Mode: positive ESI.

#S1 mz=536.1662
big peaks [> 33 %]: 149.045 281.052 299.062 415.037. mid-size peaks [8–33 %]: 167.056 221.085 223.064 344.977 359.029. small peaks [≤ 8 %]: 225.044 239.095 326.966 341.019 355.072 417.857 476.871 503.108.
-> Unassigned. Eluted at 940 s.

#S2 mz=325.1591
big peaks [> 33 %]: 105.034 [C7H5O+] 205.101 [C16H13+ (C8H8O lost)] 325.159 [precursor]. mid-size peaks [8–33 %]: 91.054 [C7H7+] 105.070 [C8H9+] 117.070 [C9H9+] 121.065 [C8H9O+] 161.096 [C11H13O+ (C13H8 lost)] 219.117 [C17H15+ (C7H6O lost)] 221.096 [C16H13O+ (C8H8 lost)] 229.102 [C18H13+ (C6H8O lost)] 247.112 [C18H15O+ (C6H6 lost)] 307.148 [C24H19+ (H2O lost)]. small peaks [≤ 8 %]: 103.055 [C8H7+] 107.049 [C7H7O+] 149.060 191.086 193.101 [C15H13+ (C9H8O lost)] 207.081 [C15H11O+ (C9H10 lost)] 215.086 219.081 [C16H11O+ (C8H10 lost)] 234.104.
-> The ion is C24H21O+. Confidence 0.95. Eluted at 948 s.

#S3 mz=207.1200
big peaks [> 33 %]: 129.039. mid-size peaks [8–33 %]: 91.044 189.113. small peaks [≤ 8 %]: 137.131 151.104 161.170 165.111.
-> Unassigned. Eluted at 962 s.

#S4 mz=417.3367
big peaks [> 33 %]: 381.316 [C27H41O+ (2 H2O lost)] 417.337 [precursor]. mid-size peaks [8–33 %]: 97.065 [C6H9O+] 177.128 [C12H17O+] 269.190 325.253 399.327 [C27H43O2+ (H2O lost)]. small peaks [≤ 8 %]: 95.086 [C7H11+] 109.065 [C7H9O+] 109.101 [C8H13+] 149.133 191.180 [C14H23+] 203.180 205.195 [C15H25+] 215.143 [C15H19O+] 229.159 [C16H21O+ (C11H24O2 lost)] 243.175 255.175 271.206 [C19H27O+ (C8H18O2 lost)] 285.258 297.221 363.305 [C27H39+ (3 H2O lost)].
-> C27H45O3+; most likely C27H44O3 as [M+H]+. No structure assigned. Likely class: Steroids and steroid derivatives. Confidence 0.76. Eluted at 967 s.

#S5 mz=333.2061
big peaks [> 33 %]: 149.060 [C9H9O2+ (C11H20O2 lost)]. mid-size peaks [8–33 %]: 121.029 [C7H5O2+] 135.081 [C9H11O+ (C11H18O3 lost)] 163.112 [C11H15O+ (C9H14O3 lost)] 189.091 [C12H13O2+ (C8H16O2 lost)]. small peaks [≤ 8 %]: 97.065 107.049 [C7H7O+] 109.101 123.117 135.117 165.128 179.070 183.138 [C11H19O2+ (C9H10O2 lost)] 203.107 203.143 231.102 333.211 [precursor].
-> The ion is C20H29O4+. Confidence 0.99. Eluted at 970 s.

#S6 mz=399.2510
big peaks [> 33 %]: 199.073 [C6H16O5P+]. mid-size peaks [8–33 %]: 98.984 [H4O4P+] 101.096 [C6H13O+] 143.011 [C2H8O5P+] 299.162 [C12H28O6P+ (C6H12O lost)]. small peaks [≤ 8 %]: 125.000 [C2H6O4P+] 177.128 243.100 [C8H20O6P+ (C10H20O lost)] 381.316.
-> Formula C18H39O7P, ion [M+H]+. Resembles Tri(butoxyethyl)phosphate (CCCCOCCOP(=O)(OCCOCCCC)OCCOCCCC) but not peak for peak; possibly an isomer. Compound class: Organic phosphoric acids and derivatives. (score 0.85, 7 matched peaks). Eluted at 973 s.

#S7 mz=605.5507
big peaks [> 33 %]: 95.086 [C7H11+] 109.101 [C8H13+] 605.551 [precursor]. mid-size peaks [8–33 %]: 97.101 [C7H13+] 111.117 [C8H15+] 121.101 [C9H13+] 123.117 [C9H15+] 135.117 [C10H15+] 137.133 [C10H17+] 149.133 [C11H17+] 247.243 [C18H31+] 265.253 [C18H33O+]. small peaks [≤ 8 %]: 93.070 [C7H9+] 107.086 [C8H11+] 111.081 [C7H11O+] 125.132 [C9H17+] 151.148 [C11H19+] 153.128 163.148 [C12H19+] 165.164 [C12H21+] 249.258 267.269 [C18H35O+].
-> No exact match. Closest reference: DG 34:1 ([M+H-H2O]+ 577.5190), shifted by +28.0313 (+C2H4). That gives C39H73O4+. Treat the relationship as a lead only. Eluted at 981 s.

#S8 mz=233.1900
big peaks [> 33 %]: 135.081 [C9H11O+ (C7H14 lost)] 163.112 [C11H15O+ (C5H10 lost)]. mid-size peaks [8–33 %]: 107.049 [C7H7O+ (C9H18 lost)] 149.096 [C10H13O+ (C6H12 lost)] 177.128 [C12H17O+ (C4H8 lost)] 233.190 [precursor]. small peaks [≤ 8 %]: 91.055 121.065 149.060 177.091 205.123 215.144.
-> The ion is C16H25O+. Confidence 1.00. Eluted at 983 s.
Candidates for C16H24O [M+H]+, with the chance of each: 0.06 6-ethoxy-1,1,4,4-tetramethyl-2,3-dihydronaphthalene, CCOc1ccc2c(c1)C(C)(C)CCC2(C)C; 0.05 3-ethyl-5,5,8,8-tetramethyl-6,7-dihydronaphthalen-2-ol, CCc1cc2c(cc1O)C(C)(C)CCC2(C)C; 0.89 other

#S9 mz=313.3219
big peaks [> 33 %]: 142.159 [C9H20N+ (C10H21NO lost)] 172.170 [C10H22NO+ (C9H19N lost)] 313.322 [precursor]. small peaks [≤ 8 %]: 91.054 [C7H7+] 105.034 107.049 130.159 [C8H20N+ (C11H21NO lost)] 135.081 149.060 184.170 191.107 193.102 201.197 209.096 217.101 295.149.
-> C19H41N2O+; most likely C19H40N2O as [M+H]+. No structure assigned. Likely class: Carboxylic acids and derivatives. Confidence 0.98. Eluted at 989 s.
Candidates for C19H40N2O [M+H]+, with the chance of each: 0.10 CCCCCCCCNCCC(=O)NCCCCCCCC (in silico); 0.90 other

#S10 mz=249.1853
big peaks [> 33 %]: 249.185 [precursor]. mid-size peaks [8–33 %]: 109.101 [C8H13+ (C8H12O2 lost)] 135.081 [C9H11O+ (C7H14O lost)] 149.096 [C10H13O+ (C6H12O lost)] 151.076 [C9H11O2+ (C7H14 lost)] 175.112 [C12H15O+ (C4H10O lost)] 179.107 [C11H15O2+ (C5H10 lost)] 231.175 [C16H23O+ (H2O lost)]. small peaks [≤ 8 %]: 105.034 [C7H5O+ (C9H20O lost)] 107.049 [C7H7O+ (C9H18O lost)] 118.123 123.081 [C8H11O+ (C8H14O lost)] 132.139 133.065 [C9H9O+ (C7H16O lost)] 147.081 [C10H11O+ (C6H14O lost)] 161.096 [C11H13O+ (C5H12O lost)] 163.112 [C11H15O+ (C5H10O lost)] 165.091 [C10H13O2+ (C6H12 lost)] 177.128 [C12H17O+ (C4H8O lost)] 189.128 [C13H17O+ (C3H8O lost)] 193.123 [C12H17O2+ (C4H8 lost)] 205.159 [C14H21O+ (C2H4O lost)].
-> C16H25O2+; most likely C16H24O2 as [M+H]+. No structure assigned. Confidence 0.97. Eluted at 995 s.

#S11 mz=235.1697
big peaks [> 33 %]: 235.170 [precursor]. mid-size peaks [8–33 %]: 151.076 [C9H11O2+ (C6H12 lost)] 165.092 [C10H13O2+ (C5H10 lost)]. small peaks [≤ 8 %]: 95.086 [C7H11+ (C8H12O2 lost)] 97.101 113.096 119.049 123.044 [C7H7O2+ (C8H16 lost)] 133.065 [C9H9O+ (C6H14O lost)] 135.081 [C9H11O+ (C6H12O lost)] 137.060 [C8H9O2+ (C7H14 lost)] 147.081 [C10H11O+ (C5H12O lost)] 149.096 [C10H13O+ (C5H10O lost)] 161.097 [C11H13O+ (C4H10O lost)] 163.112 175.112 [C12H15O+ (C3H8O lost)] 177.128 179.107 [C11H15O2+ (C4H8 lost)] 189.128 193.123 [C12H17O2+ (C3H6 lost)] 207.175 217.159 [C15H21O+ (H2O lost)].
-> C15H23O2+; most likely C15H22O2 as [M+H]+. No structure assigned. Likely class: Organooxygen compounds. Confidence 0.98. Eluted at 1001 s.

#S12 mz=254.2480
big peaks [> 33 %]: 254.248 [precursor]. mid-size peaks [8–33 %]: 224.237 [C15H30N+ (CH2O lost)]. small peaks [≤ 8 %]: 93.070 [C7H9+ (C9H23NO lost)] 95.086 [C7H11+ (C9H21NO lost)] 97.101 [C7H13+ (C9H19NO lost)] 107.086 [C8H11+ (C8H21NO lost)] 109.101 [C8H13+ (C8H19NO lost)] 121.101 [C9H13+ (C7H19NO lost)] 123.117 [C9H15+ (C7H17NO lost)] 135.117 [C10H15+ (C6H17NO lost)] 195.186 236.237 [C16H30N+ (H2O lost)] 237.222 [C16H29O+ (NH3 lost)].
-> The ion is C16H32NO+. Confidence 0.99. Eluted at 1028 s.

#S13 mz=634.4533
big peaks [> 33 %]: 133.086 [C6H13O3+] 247.206 [C17H27O+] 291.232 [C19H31O2+]. mid-size peaks [8–33 %]: 121.065 [C8H9O+] 147.081 [C10H11O+] 165.091 [C10H13O2+] 177.112 [C8H17O4+] 209.118 [C12H17O3+]. small peaks [≤ 8 %]: 95.086 131.070 [C6H11O3+] 149.096 [C10H13O+] 163.112 [C11H15O+] 167.106 175.097 191.107 [C12H15O2+] 193.122 211.133 221.139 273.221 [C19H29O+] 289.252 335.259 [C21H35O3+] 617.428.
-> Nonoxynol-9, CCCCCCCCCc1ccc(OCCOCCOCCOCCOCCOCCOCCOCCOCCO)cc1 or a close isomer (C33H60O10, [M+NH4]+). Likely class: Phenol ethers. Confidence 1.00. Eluted at 1035 s.
Candidates for C33H60O10 [M+NH4]+, with the chance of each: 0.33 Nonoxynol-9, CCCCCCCCCc1ccc(OCCOCCOCCOCCOCCOCCOCCOCCOCCO)cc1; 0.06 CCC(C)CC(C)(CC)c1ccc(OCCOCCOCCOCCOCCOCCOCCOCCOCCO)cc1; 0.05 CCC(C)CCC(CC)c1ccc(OCCOCCOCCOCCOCCOCCOCCOCCOCCO)cc1; 0.04 CCCCCCC(C)(C)c1ccc(OCCOCCOCCOCCOCCOCCOCCOCCOCCO)cc1; 0.52 other

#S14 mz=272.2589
big peaks [> 33 %]: 254.248 [C16H32NO+ (H2O lost)]. mid-size peaks [8–33 %]: 167.107 224.238 [C15H30N+ (CH4O2 lost)] 226.254 [C15H32N+ (CH2O2 lost)] 255.124 272.260 [precursor]. small peaks [≤ 8 %]: 111.044 114.031 202.163 209.113 212.234.
-> The ion is C16H34NO2+. Confidence 0.99. Eluted at 1037 s.
Candidates for C16H33NO2 [M+H]+, with the chance of each: 0.12 3-dehydrohexadecasphinganine, CCCCCCCCCCCCCC(=O)C(N)CO; 0.88 other

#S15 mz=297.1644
big peaks [> 33 %]: 91.054 [C7H7+] 193.101 [C15H13+ (C8H8 lost)] 205.101 [C16H13+ (C7H8 lost)] 219.117 [C17H15+ (C6H6 lost)]. mid-size peaks [8–33 %]: 129.070 [C10H9+ (C13H12 lost)] 167.086 [C13H11+ (C10H10 lost)] 181.101 [C14H13+ (C9H8 lost)] 297.165 [precursor]. small peaks [≤ 8 %]: 105.070 117.070 141.070.
-> The ion is C23H21+. Confidence 0.94. Eluted at 1054 s.

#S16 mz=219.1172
big peaks [> 33 %]: 219.117 [precursor]. mid-size peaks [8–33 %]: 91.054 [C7H7+ (C10H8 lost)]. small peaks [≤ 8 %]: 121.101 135.080 135.117 141.070 [C11H9+ (C6H6 lost)] 149.060 149.133 163.149 173.096 178.078 [C14H10+•] 191.086 [C15H11+ (C2H4 lost)] 201.127 204.094 [C16H12+•].
-> Ion formula probably C17H15+. Confidence 0.51. Eluted at 1063 s.

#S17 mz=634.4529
big peaks [> 33 %]: 133.086 [C6H13O3+] 247.206 [C17H27O+] 291.232 [C19H31O2+]. mid-size peaks [8–33 %]: 121.065 [C8H9O+] 147.081 [C10H11O+] 165.091 [C10H13O2+] 177.112 [C8H17O4+] 209.117 [C12H17O3+]. small peaks [≤ 8 %]: 95.086 131.070 [C6H11O3+] 135.080 149.096 [C10H13O+] 163.112 [C11H15O+] 167.107 175.098 191.106 [C12H15O2+] 193.124 221.138 273.221 [C19H29O+] 289.253 335.258 491.284.
-> Nonoxynol-9, CCCCCCCCCc1ccc(OCCOCCOCCOCCOCCOCCOCCOCCOCCO)cc1 or a close isomer (C33H60O10, [M+NH4]+). Likely class: Phenol ethers. Confidence 1.00. Eluted at 1100 s.
Candidates for C33H60O10 [M+NH4]+, with the chance of each: 0.42 Nonoxynol-9, CCCCCCCCCc1ccc(OCCOCCOCCOCCOCCOCCOCCOCCOCCO)cc1; 0.06 CCC(C)CC(C)(CC)c1ccc(OCCOCCOCCOCCOCCOCCOCCOCCOCCO)cc1; 0.05 CCC(C)CCC(CC)c1ccc(OCCOCCOCCOCCOCCOCCOCCOCCOCCO)cc1; 0.04 CCCCCCC(C)(C)c1ccc(OCCOCCOCCOCCOCCOCCOCCOCCOCCO)cc1; 0.43 other

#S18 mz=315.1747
big peaks [> 33 %]: 117.070 [C9H9+ (C14H14O lost)] 195.117 [C15H15+ (C8H8O lost)]. mid-size peaks [8–33 %]: 91.055 [C7H7+]. small peaks [≤ 8 %]: 105.034 [C7H5O+] 121.065 167.086 193.102 [C15H13+ (C8H10O lost)] 237.129.
-> Ion formula probably C23H23O+. Confidence 0.50. Eluted at 1135 s.

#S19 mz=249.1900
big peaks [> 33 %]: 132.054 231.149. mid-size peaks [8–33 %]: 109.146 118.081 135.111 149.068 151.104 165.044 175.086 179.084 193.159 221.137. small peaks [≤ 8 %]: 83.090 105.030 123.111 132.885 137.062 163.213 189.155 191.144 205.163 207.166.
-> No annotation. Eluted at 1139 s.

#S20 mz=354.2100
big peaks [> 33 %]: 129.996 [C4H4NO2S+] 318.190 [C19H28NOS+ (2 H2O lost)] 336.200 [C19H30NO2S+ (H2O lost)]. mid-size peaks [8–33 %]: 103.076 [C5H11O2+] 111.986 [C4H2NOS+] 114.001 [C4H4NOS+] 180.048 [C9H10NOS+ (C10H22O2 lost)] 354.211 [precursor]. small peaks [≤ 8 %]: 97.102 156.012 [C6H6NO2S+ (C13H26O lost)] 168.012 [C7H6NO2S+ (C12H26O lost)] 192.048 [C10H10NOS+ (C9H22O2 lost)] 194.064 [C10H12NOS+ (C9H20O2 lost)] 205.196 206.064 220.079 223.206 234.095 248.111 262.127 290.158 [C17H24NOS+ (C2H8O2 lost)] 300.179.
-> C19H32NO3S+; most likely C19H31NO3S as [M+H]+. No structure assigned. Confidence 0.96. Eluted at 1154 s.
Candidates for C19H31NO3S [M+H]+, with the chance of each: 0.21 2-pentadecanoyl-1,3-thiazole-4-carboxylic acid, CCCCCCCCCCCCCCC(=O)c1nc(C(=O)O)cs1; 0.04 O=C(O)CCCCCCCCCCCCCCC(=O)c1nccs1 (in silico); 0.75 other

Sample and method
Species: Homo sapiens
Instrument: LTQ Orbitrap Velos
Preparation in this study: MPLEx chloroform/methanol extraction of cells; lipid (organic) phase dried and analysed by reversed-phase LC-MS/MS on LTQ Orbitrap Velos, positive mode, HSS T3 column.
Study design: Lipidomics of primary human airway epithelial cells infected with recombinant icMERS-CoV or mock-treated, sampled over a 0 to 48 h time course. The design compares infected with time-matched mock cells to define the host lipid response.
This injection: method: lipidomics, positive mode, LC-MS/MS, LTQ Orbitrap Velos; time: 0 h; treatment: mock infection; extract: MPLEx chloroform/methanol, lipid phase; material: primary human airway epithelial cells
Title: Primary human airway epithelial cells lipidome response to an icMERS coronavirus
